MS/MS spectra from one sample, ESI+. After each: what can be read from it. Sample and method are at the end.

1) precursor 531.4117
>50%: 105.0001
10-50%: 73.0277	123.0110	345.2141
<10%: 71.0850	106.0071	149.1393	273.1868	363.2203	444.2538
Ion C30H59O5S+, likely [M+H]+ of C30H58O5S; structure open. Likely class: Carboxylic acids and derivatives. RT 348 s.
Peak assignments: 363.2203 C18H35O5S+ | 123.0110 C3H7O3S+ | 105.0001 C3H5O2S+ | 73.0277 C3H5O2+ | 71.0850 C5H11+
Candidates for C30H58O5S [M+H]+, with the chance of each: 44% Didodecyl 3,3'-sulphinylbispropionate, CCCCCCCCCCCCOC(=O)CC[S+]([O-])CCC(=O)OCCCCCCCCCCCC | 4% CCCCCCCCCCCCOC(=O)CCSCCC(=O)OCCCCCCC(O)CCCCC | 3% CCCCCCCCCCCCOC(=O)CCSCC(O)C(=O)OCCCCCCCCCCCC | 3% CCCCCCCCCCCCOC(=O)CCSCCC(=O)OCCCCCCCCCCCCO (in silico) | 46% something else

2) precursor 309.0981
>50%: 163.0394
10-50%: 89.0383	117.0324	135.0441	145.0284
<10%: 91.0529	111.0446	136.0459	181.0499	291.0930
Composition C15H17O7+; not identified further. Likely class: Cinnamic acids and derivatives. RT 102 s.
Peak assignments: 181.0499 C9H9O4+ | 163.0394 C9H7O3+ | 145.0284 C9H5O2+ | 135.0441 C8H7O2+ | 117.0324 C8H5O+ | 111.0446 C6H7O2+ | 91.0529 C7H7+ | 89.0383 C7H5+

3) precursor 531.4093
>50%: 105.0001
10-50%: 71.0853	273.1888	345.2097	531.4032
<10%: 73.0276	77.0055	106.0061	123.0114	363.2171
Ion C30H59O5S+, likely [M+H]+ of C30H58O5S; structure open. Likely class: Carboxylic acids and derivatives. RT 347 s.
Peak assignments: 531.4032 precursor | 363.2171 C18H35O5S+ | 345.2097 C18H33O4S+ | 273.1888 C15H29O2S+ | 123.0114 C3H7O3S+ | 105.0001 C3H5O2S+ | 77.0055 C2H5OS+ | 73.0276 C3H5O2+ | 71.0853 C5H11+
Candidates for C30H58O5S [M+H]+, with the chance of each: 44% Didodecyl 3,3'-sulphinylbispropionate, CCCCCCCCCCCCOC(=O)CC[S+]([O-])CCC(=O)OCCCCCCCCCCCC | 4% CCCCCCCCCCCCOC(=O)CCSCCC(=O)OCCCCCCC(O)CCCCC | 3% CCCCCCCCCCCCOC(=O)CCSCC(O)C(=O)OCCCCCCCCCCCC | 3% CCCCCCCCCCCCOC(=O)CCSCCC(=O)OCCCCCCCCCCCCO (in silico) | 46% something else

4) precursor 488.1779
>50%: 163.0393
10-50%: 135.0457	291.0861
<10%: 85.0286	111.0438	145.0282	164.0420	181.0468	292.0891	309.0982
Ion C21H30NO12+, likely [M+NH4]+ of C21H26O12; structure open. Likely class: Cinnamic acids and derivatives. RT 93 s.
Peak assignments: 309.0982 C15H17O7+ | 291.0861 C15H15O6+ | 163.0393 C9H7O3+ | 145.0282 C9H5O2+ | 135.0457 C8H7O2+ | 111.0438 C6H7O2+
Candidates for C21H26O12 [M+NH4]+, with the chance of each: 29% O=C(C=Cc1ccc(O)c(O)c1)OC1C(O)C=CC(OC2OC(CO)C(O)C(O)C2O)C1O | 71% something else

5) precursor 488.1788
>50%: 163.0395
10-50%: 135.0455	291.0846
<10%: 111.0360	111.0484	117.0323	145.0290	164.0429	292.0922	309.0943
Ion C21H30NO12+, likely [M+NH4]+ of C21H26O12; structure open. Likely class: Cinnamic acids and derivatives. RT 94 s.
Peak assignments: 291.0846 C15H15O6+ | 163.0395 C9H7O3+ | 145.0290 C9H5O2+ | 135.0455 C8H7O2+ | 117.0323 C8H5O+
Candidates for C21H26O12 [M+NH4]+, with the chance of each: 29% O=C(C=Cc1ccc(O)c(O)c1)OC1C(O)C=CC(OC2OC(CO)C(O)C(O)C2O)C1O | 71% something else

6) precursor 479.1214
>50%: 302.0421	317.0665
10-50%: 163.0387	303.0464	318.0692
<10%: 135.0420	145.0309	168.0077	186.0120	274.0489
Composition C22H23O12+; not identified further. Likely class: Flavonoids. RT 130 s.
Peak assignments: 317.0665 C16H13O7+ | 163.0387 C9H7O3+

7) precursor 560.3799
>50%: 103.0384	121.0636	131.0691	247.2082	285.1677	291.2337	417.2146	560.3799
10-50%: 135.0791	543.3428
Composition C29H54NO9+; not identified further. RT 247 s.
Peak assignments: 560.3799 precursor | 417.2146 C20H33O9+ | 291.2337 C19H31O2+ | 285.1677 C15H25O5+ | 247.2082 C17H27O+ | 135.0791 C9H11O+ | 131.0691 C6H11O3+ | 121.0636 C8H9O+ | 103.0384 C4H7O3+

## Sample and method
MS platform: Maxis II HD Bruker q-TOF
Preparation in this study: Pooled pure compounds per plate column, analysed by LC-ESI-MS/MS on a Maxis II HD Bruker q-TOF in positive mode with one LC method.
Material: 6-methoxy-2-phenyl-2,3-dihydrochromen-4-one
Run type: standard
Data set: NIH NGC Natural Products 2406 Standards analyzed by untargeted LC-MS/MS in positive ionization mode - part 1
